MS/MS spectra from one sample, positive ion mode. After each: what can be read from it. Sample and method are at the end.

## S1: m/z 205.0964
115.053 = 10, 117.059 = 10, 118.063 = 36, 119.071 = 4, 128.048 = 4, 130.061 = 4, 131.069 = 8, 132.081 = 13 = C9H10N+ from *Cc1c[nH]c2ccccc12, 142.066 = 11 = C10H8N+ (CH5NO2 lost), 143.073 = 24 = C10H9N+•, 144.081 = 24 = C10H10N+ (CH3NO2 lost), 145.085 = 7, 146.060 = 85 = C9H8NO+ (C2H5NO lost), 147.064 = 5, 159.090 = 13, 162.057 = 4, 170.060 = 7 = C11H8NO+ (H2O + NH3 lost), 188.071 = 100 = C11H10NO2+ (NH3 lost), 189.073 = 19
Result: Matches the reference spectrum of Tryptophan. Formula C11H12N2O2, ion [M+H]+, structure c1[nH]c2ccccc2c1CC(N)C(=O)O. Belongs to Organoheterocyclic compounds / Indoles and derivatives. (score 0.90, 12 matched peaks). It comes off at 1.0 min.

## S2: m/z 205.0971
115.056 = 10, 117.067 = 10 = C4H9N2O2+ (C7H4 lost), 118.065 = 38 = C8H8N+ from *c1c[nH]c2ccccc12, 130.065 = 11 = C9H8N+ indolylmethyl (quinolinium), 132.080 = 9 = C9H10N+ from *Cc1c[nH]c2ccccc12, 133.084 = 2, 141.053 = 2, 142.066 = 9 = C10H8N+ (CH5NO2 lost), 143.073 = 15 = C10H9N+•, 144.081 = 19 = C10H10N+ (CH3NO2 lost), 145.085 = 4, 146.060 = 42 = C9H8NO+ (C2H5NO lost), 147.064 = 11, 159.092 = 8 = C10H11N2+ tryptophan immonium, 160.093 = 3, 170.060 = 10 = C11H8NO+ (H2O + NH3 lost), 188.070 = 100 = C11H10NO2+ (NH3 lost), 189.075 = 11
Result: Neutral formula C11H12N2O2 ([M+H]+); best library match Tryptophan, SMILES NC(Cc1c[nH]c2ccccc12)C(=O)O. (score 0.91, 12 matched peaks). It comes off at 1.4 min.

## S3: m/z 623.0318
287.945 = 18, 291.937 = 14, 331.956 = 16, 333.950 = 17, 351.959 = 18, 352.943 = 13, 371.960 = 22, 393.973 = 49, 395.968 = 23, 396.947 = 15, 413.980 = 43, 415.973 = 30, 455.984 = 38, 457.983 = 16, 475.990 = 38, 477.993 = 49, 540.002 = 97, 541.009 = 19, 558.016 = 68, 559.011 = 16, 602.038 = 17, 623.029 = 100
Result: No confident match or formula. It comes off at 2.7 min.

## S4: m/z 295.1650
91.054 = 4 = C7H7+, 92.054 = 4, 107.051 = 4, 108.082 = 4, 119.049 = 23 = C8H7O+, 120.081 = 6, 129.102 = 4, 136.075 = 100 = C8H10NO+, 137.078 = 9, 249.157 = 6, 250.162 = 5, 276.158 = 6, 277.102 = 4, 278.139 = 8 = C15H20NO4+ (NH3 lost), 279.142 = 7, 293.150 = 5, 295.167 = 21 = C15H23N2O4+ precursor
Result: Level 3: C15H22N2O4 | [M+H]+ | H-Tyr-Leu-OH or isomer | CC(C)CC(NC(=O)C(N)Cc1ccc(O)cc1)C(=O)O Could also be H-Tyr-Ile-OH (CCC(C)C(NC(=O)C(N)Cc1ccc(O)cc1)C(=O)O). Belongs to Carboxylic acids and derivatives. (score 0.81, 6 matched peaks). It comes off at 3.0 min.

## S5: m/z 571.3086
116.068 = 5, 129.066 = 4 = C5H9N2O2+, 133.058 = 6, 196.138 = 6, 197.127 = 4, 213.087 = 7, 215.139 = 43 = C10H19N2O3+, 216.140 = 6, 225.125 = 4, 230.114 = 100 = C9H16N3O4+, 231.118 = 11, 243.135 = 4, 245.187 = 4, 323.196 = 6 = C17H27N2O4+, 324.200 = 5, 329.188 = 10, 342.196 = 5 = C11H28N5O7+, 389.222 = 6 = C13H33N4O9+, 533.263 = 4, 551.292 = 4, 569.290 = 4, 571.309 = 21 = C25H43N6O9+ precursor
Result: Likely formula C25H42N6O9 ([M+H]+, ion C25H43N6O9+). Likely class: Polypeptides. Estimated probability 0.96. It comes off at 3.1 min.
Chance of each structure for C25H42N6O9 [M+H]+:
  CCC(C)C(NC(=O)C(N)CCC(=O)O)C(=O)NC(C(=O)N1CCCC1C(=O)NC(CC(N)=O)C(=O)O)C(C)C (0.49)
  something else (0.51)

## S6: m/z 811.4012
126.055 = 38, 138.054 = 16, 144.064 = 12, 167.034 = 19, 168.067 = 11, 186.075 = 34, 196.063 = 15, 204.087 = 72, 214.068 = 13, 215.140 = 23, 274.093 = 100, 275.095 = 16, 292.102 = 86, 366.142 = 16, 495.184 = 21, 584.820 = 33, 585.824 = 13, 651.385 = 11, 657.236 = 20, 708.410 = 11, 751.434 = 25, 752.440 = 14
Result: No confident match or formula. It comes off at 3.4 min.

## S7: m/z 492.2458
107.084 = 10, 136.077 = 10 = C8H10NO+, 142.086 = 7 = C7H12NO2+, 153.104 = 8, 159.112 = 42 = C7H15N2O2+, 182.085 = 11 = C12H10N2+•, 187.107 = 8 = C8H15N2O3+, 188.071 = 46 = C11H10NO2+, 189.072 = 8, 205.099 = 20, 206.101 = 7, 215.144 = 9 = C15H19O+, 229.153 = 8, 243.132 = 6, 279.134 = 14 = C14H19N2O4+, 288.155 = 41 = C12H22N3O5+, 289.160 = 14, 306.146 = 100, 307.150 = 20, 474.231 = 18, 489.225 = 6, 492.242 = 29 = C23H34N5O7+ precursor
Result: Likely formula C23H33N5O7 ([M+H]+, ion C23H34N5O7+). Estimated probability 0.95. It comes off at 3.5 min.
Chance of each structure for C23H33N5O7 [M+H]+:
  CC(C)C(NC(=O)C(N)CO)C(=O)NC(C(=O)NC(Cc1c[nH]c2ccccc12)C(=O)O)C(C)O (in silico) (0.18)
  something else (0.82)

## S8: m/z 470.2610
101.070 = 18 = C4H9N2O+, 120.083 = 8, 132.102 = 23 = C6H14NO2+, 141.062 = 6, 155.114 = 7, 177.053 = 7, 183.113 = 39 = C9H15N2O2+, 197.129 = 21 = C10H17N2O2+, 211.108 = 25 = C10H15N2O3+, 215.144 = 6 = C15H19O+, 228.132 = 10, 229.154 = 10, 230.134 = 7, 242.148 = 26, 243.134 = 37 = C11H19N2O4+, 244.139 = 13, 260.158 = 30, 311.170 = 10, 339.167 = 100 = C15H23N4O5+, 340.169 = 28, 468.246 = 11, 470.261 = 10 = C21H36N5O7+ precursor
Result: Likely formula C21H35N5O7 ([M+H]+, ion C21H36N5O7+). Likely class: Polypeptides. Estimated probability 0.96. It comes off at 3.7 min.
Chance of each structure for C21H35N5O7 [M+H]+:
  CC(C)CC(NC(=O)C(CCC(N)=O)NC(=O)C(NC(=O)C1CCC(=O)N1)C(C)C)C(=O)O (in silico) (0.12)
  CCC(C)C(NC(=O)C(CCC(N)=O)NC(=O)C(NC(=O)C1CCC(=O)N1)C(C)C)C(=O)O (in silico) (0.07)
  something else (0.81)

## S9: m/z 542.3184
155.083 = 6, 155.119 = 4, 173.093 = 21 = C7H13N2O3+, 200.137 = 7, 201.087 = 17 = C8H13N2O4+, 201.122 = 9, 215.135 = 6, 227.179 = 6 = C17H23+, 228.135 = 4, 229.155 = 100 = C11H21N2O3+, 230.155 = 22 = C15H20NO+, 250.162 = 7, 279.134 = 4 = C14H19N2O4+, 314.174 = 10, 316.148 = 4 = C8H22N5O8+, 325.110 = 4, 342.241 = 5, 426.268 = 4, 429.230 = 3, 486.268 = 6, 542.315 = 19 = C25H44N5O8+ precursor
Result: Likely formula C25H43N5O8 ([M+H]+, ion C25H44N5O8+). Likely class: Polypeptides. Estimated probability 0.94. It comes off at 3.7 min.

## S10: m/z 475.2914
120.081 = 15 = C8H10N+, 219.150 = 5 = C13H19N2O+, 229.155 = 100 = C11H21N2O3+, 230.158 = 11, 247.145 = 6 = C14H19N2O2+, 376.222 = 3, 475.290 = 3 = C25H39N4O5+ precursor
Result: Composition C25H39N4O5+; not identified further. Estimated probability 1.00. It comes off at 4.0 min.

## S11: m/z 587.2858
243.168 = 6, 283.110 = 9, 297.126 = 6, 331.169 = 29 = C23H23O2+, 343.165 = 34 = C19H23N2O4+, 344.175 = 20 = C22H22N3O+, 345.178 = 12 = C14H25N4O6+, 346.190 = 8 = C22H24N3O+, 360.207 = 17 = C23H26N3O+, 361.206 = 11 = C24H27NO2+•, 372.170 = 8 = C23H22N3O2+, 386.177 = 8 = C25H24NO3+, 390.176 = 11 = C20H26N2O6+•, 403.188 = 9, 404.190 = 27 = C28H24N2O+•, 405.201 = 7 = C21H29N2O6+, 462.200 = 39 = C26H28N3O5+, 463.208 = 23 = C26H29N3O5+•, 464.216 = 15 = C26H30N3O5+, 465.229 = 9, 585.265 = 9, 587.284 = 100 = C33H39N4O6+ precursor
Result: Likely formula C33H38N4O6 ([M+H]+, ion C33H39N4O6+). Likely class: Tetrapyrroles and derivatives. Estimated probability 0.90. It comes off at 4.5 min.
Chance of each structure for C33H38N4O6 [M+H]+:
  C=CC1=C(C)C(Cc2[nH]c(C=c3[nH]c(=CC4=NC(=O)C(C)C4=CC)c(C)c3CCC(=O)O)c(CCC(=O)O)c2C)NC1=O (0.30)
  something else (0.70)

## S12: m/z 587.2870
299.139 = 16 = C17H19N2O3+, 314.161 = 6 = C15H24NO6+, 333.184 = 22, 343.165 = 9 = C19H23N2O4+, 344.176 = 6 = C22H22N3O+, 346.191 = 48 = C22H24N3O+, 347.195 = 9, 348.208 = 32 = C22H26N3O+, 349.209 = 8, 392.196 = 17 = C23H26N3O3+, 405.203 = 14 = C21H29N2O6+, 406.212 = 45 = C24H28N3O3+, 407.217 = 6, 420.230 = 7, 421.236 = 12, 447.216 = 8 = C28H31O5+, 462.201 = 10 = C26H28N3O5+, 464.217 = 62 = C26H30N3O5+, 465.225 = 48 = C28H33O6+, 466.230 = 12, 585.272 = 24, 587.288 = 100 = C33H39N4O6+ precursor
Result: Likely formula C33H38N4O6 ([M+H]+, ion C33H39N4O6+). Likely class: Tetrapyrroles and derivatives. Estimated probability 0.97. It comes off at 4.7 min.
Chance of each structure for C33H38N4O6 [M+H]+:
  C=CC1=C(C)C(Cc2[nH]c(C=c3[nH]c(=CC4=NC(=O)C(C)C4=CC)c(C)c3CCC(=O)O)c(CCC(=O)O)c2C)NC1=O (0.22)
  something else (0.78)

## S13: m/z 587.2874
297.123 = 6 = C17H17N2O3+, 299.141 = 4 = C17H19N2O3+, 331.167 = 9 = C18H23N2O4+, 332.171 = 3, 344.176 = 23 = C22H22N3O+, 345.179 = 6, 346.191 = 11 = C22H24N3O+, 347.194 = 3, 360.207 = 19 = C23H26N3O+, 361.210 = 5, 390.181 = 13 = C23H24N3O3+, 391.183 = 3, 403.189 = 9, 404.196 = 25 = C24H26N3O3+, 405.199 = 5, 418.210 = 3, 419.220 = 6, 445.201 = 3 = C28H29O5+, 462.203 = 40 = C26H28N3O5+, 463.208 = 25 = C26H29N3O5+•, 464.215 = 10, 587.288 = 100 = C33H39N4O6+ precursor
Result: Likely formula C33H38N4O6 ([M+H]+, ion C33H39N4O6+). Likely class: Tetrapyrroles and derivatives. Estimated probability 0.91. It comes off at 4.8 min.
Chance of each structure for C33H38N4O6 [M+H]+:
  C=CC1=C(C)C(=O)NC1=CC1=NC(=Cc2[nH]c(CC3NC(=O)C(CC)=C3C)c(C)c2CCC(=O)O)C(CCC(=O)O)=C1C (in silico) (0.12)
  something else (0.88)

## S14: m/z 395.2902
107.045 = 6 = C2H7N2O3+, 117.070 = 6 = C9H9+, 129.071 = 8 = C10H9+, 147.079 = 6, 159.079 = 8, 161.096 = 11 = C11H13O+, 163.077 = 7, 165.090 = 6 = C10H13O2+, 171.121 = 12, 175.075 = 11 = C11H11O2+, 175.114 = 8, 187.111 = 8 = C13H15O+, 273.182 = 8 = C13H25N2O4+, 302.249 = 6 = C20H32NO+ (C2H7NO3 lost), 314.174 = 6, 330.242 = 7 = C21H32NO2+ (CH7NO2 lost), 359.268 = 26 = C22H35N2O2+ (2 H2O lost), 360.264 = 5, 361.268 = 11, 377.280 = 100 = C22H37N2O3+ (H2O lost), 378.284 = 25, 395.289 = 98 = C22H39N2O4+ precursor
Result: Best ion formula, uncertain: C22H39N2O4+. Another ion of the same compound would help confirm this. Estimated probability 0.64. It comes off at 4.8 min.

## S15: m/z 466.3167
147.117 = 8, 158.081 = 9 = C7H12NO3+ from *C(C)CCC(=O)NCC(=O)O, 159.116 = 9 = C12H15+, 161.132 = 9, 173.132 = 9 = C13H17+, 183.118 = 8 = C14H15+, 185.131 = 10, 197.132 = 7 = C15H17+, 209.131 = 20 = C16H17+, 211.149 = 8 = C16H19+, 213.165 = 12 = C16H21+, 227.145 = 9, 227.179 = 9 = C17H23+, 319.241 = 17 = C24H31+, 337.252 = 35 = C24H33O+, 338.256 = 7, 412.284 = 100 = C26H38NO3+ (3 H2O lost), 413.290 = 33, 415.325 = 15, 430.296 = 42 = C26H40NO4+ (2 H2O lost), 431.300 = 18, 448.305 = 14 = C26H42NO5+ (H2O lost)
Result: glycocholic acid, C26H43NO6, [M+H]+, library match (level 2). SMILES CC(CCC(=O)NCC(=O)O)C1CCC2C3C(O)CC4CC(O)CCC4(C)C3CC(O)C12C. Belongs to Lipids and lipid-like molecules / Steroids and steroid derivatives. It comes off at 4.8 min.

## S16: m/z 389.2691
143.085 = 11 = C11H11+, 145.100 = 18 = C11H13+, 157.101 = 14 = C12H13+, 159.114 = 9, 183.115 = 9, 197.133 = 10 = C15H17+, 209.131 = 11 = C16H17+, 210.137 = 11, 211.148 = 13 = C16H19+, 225.165 = 10 = C17H21+, 227.142 = 10 = C16H19O+, 243.137 = 12 = C16H19O2+, 245.154 = 20 = C16H21O2+, 253.158 = 9, 271.171 = 18 = C18H23O2+, 311.200 = 12 = C21H27O2+ (C3H10O2 lost), 317.226 = 14 = C24H29+ (H8O4 lost), 335.236 = 29 = C24H31O+ (3 H2O lost), 353.246 = 100 = C24H33O2+ (2 H2O lost), 354.250 = 24, 371.258 = 45 = C24H35O3+ (H2O lost), 389.270 = 42 = C24H37O4+ precursor
Result: Composition C24H37O4+; not identified further. Likely class: Steroids and steroid derivatives. Estimated probability 1.00. It comes off at 4.9 min.

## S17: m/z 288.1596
115.054 = 19 = C9H7+, 137.060 = 39 = C8H9O2+, 138.062 = 6, 143.049 = 23 = C10H7O+, 144.059 = 6, 145.062 = 6, 147.081 = 9 = C10H11O+, 151.098 = 6, 160.051 = 8, 161.059 = 15 = C10H9O2+, 171.044 = 26 = C11H7O2+, 172.047 = 9, 185.101 = 6, 188.045 = 12, 203.069 = 86 = C12H11O3+ (C5H11N lost), 204.072 = 9, 288.160 = 100 = C17H22NO3+ precursor
Result: Composition C17H22NO3+; not identified further. Likely class: Phenols. Estimated probability 1.00. It comes off at 5.0 min.

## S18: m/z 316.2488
129.078 = 4, 144.101 = 6 = C7H14NO2+, 149.059 = 1 = C9H9O2+, 155.145 = 4, 257.175 = 16 = C14H25O4+ (C3H9N lost), 258.180 = 2, 316.249 = 100 = C17H34NO4+ precursor
Result: Composition C17H34NO4+; not identified further. Likely class: Fatty Acyls. Estimated probability 0.99. It comes off at 5.0 min.

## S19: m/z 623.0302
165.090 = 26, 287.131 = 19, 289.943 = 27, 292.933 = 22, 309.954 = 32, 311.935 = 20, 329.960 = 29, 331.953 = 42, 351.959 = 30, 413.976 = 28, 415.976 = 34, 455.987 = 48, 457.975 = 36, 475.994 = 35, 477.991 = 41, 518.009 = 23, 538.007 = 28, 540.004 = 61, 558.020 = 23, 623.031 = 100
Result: Not annotated. It comes off at 5.0 min.

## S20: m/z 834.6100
337.252 = 4 = C24H33O+, 355.265 = 100 = C24H35O2+, 356.268 = 26, 357.270 = 3, 373.274 = 59 = C24H37O3+, 374.278 = 13, 375.279 = 2, 391.285 = 4, 426.323 = 49 = C24H44NO5+, 427.325 = 14, 428.326 = 2, 431.277 = 11 = C26H39O5+, 817.583 = 29 = C48H81O10+ (NH3 lost), 818.586 = 18 = C48H82O10+•, 819.587 = 4, 834.605 = 3 = C48H84NO10+ precursor
Result: Composition C48H84NO10+; not identified further. Likely class: Steroids and steroid derivatives. Estimated probability 0.97. It comes off at 5.2 min.

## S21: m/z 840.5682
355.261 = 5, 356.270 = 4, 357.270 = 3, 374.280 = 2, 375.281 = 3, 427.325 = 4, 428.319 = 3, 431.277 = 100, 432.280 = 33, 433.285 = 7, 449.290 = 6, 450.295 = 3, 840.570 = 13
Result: No confident match or formula. It comes off at 5.2 min.

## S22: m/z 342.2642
144.103 = 6, 145.008 = 4, 157.049 = 4 = C7H9O4+, 181.155 = 5, 200.171 = 5, 240.229 = 5, 283.190 = 28 = C16H27O4+ (C3H9N lost), 342.264 = 100 = C19H36NO4+ precursor
Result: Composition C19H36NO4+; not identified further. Likely class: Fatty Acyls. Estimated probability 0.96. It comes off at 5.2 min.

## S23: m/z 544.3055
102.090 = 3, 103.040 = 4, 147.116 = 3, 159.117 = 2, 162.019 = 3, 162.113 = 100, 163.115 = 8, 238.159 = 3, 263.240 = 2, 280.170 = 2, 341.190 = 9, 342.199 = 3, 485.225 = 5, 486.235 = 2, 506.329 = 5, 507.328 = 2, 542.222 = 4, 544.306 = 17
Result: Unknown. It comes off at 5.4 min.

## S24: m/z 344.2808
109.099 = 2, 144.102 = 4 = C7H14NO2+, 174.995 = 1, 183.173 = 1 = C12H23O+, 285.207 = 11 = C16H29O4+ (C3H9N lost), 285.247 = 1, 286.215 = 1, 342.196 = 1, 344.281 = 100 = C19H38NO4+ precursor
Result: Composition C19H38NO4+; not identified further. Likely class: Fatty Acyls. Estimated probability 0.99. It comes off at 5.5 min.

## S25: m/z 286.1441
103.052 = 3, 115.055 = 20 = C9H7+, 117.034 = 2, 135.044 = 27 = C8H7O2+, 143.050 = 17 = C10H7O+, 144.054 = 4, 151.100 = 2, 159.042 = 5, 160.043 = 3, 171.044 = 20 = C11H7O2+, 172.048 = 3, 173.061 = 5 = C11H9O2+ from *C=CC=Cc1ccc2c(c1)OCO2, 201.055 = 86 = C12H9O3+ from *C(=O)C=CC=Cc1ccc2c(c1)OCO2, 202.057 = 11, 286.144 = 100 = C17H20NO3+ precursor
Result: Putatively Piperine (C17H19NO3, [M+H]+): O=C(C=CC=Cc1ccc2c(c1)OCO2)N1CCCCC1. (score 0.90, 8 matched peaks). It comes off at 5.5 min.

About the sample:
Source: Homo sapiens
Acquired on: maXis
Study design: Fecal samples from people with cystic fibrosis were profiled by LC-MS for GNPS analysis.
Sample: material: feces; clinical group: cystic fibrosis
Project: CF Fecal study
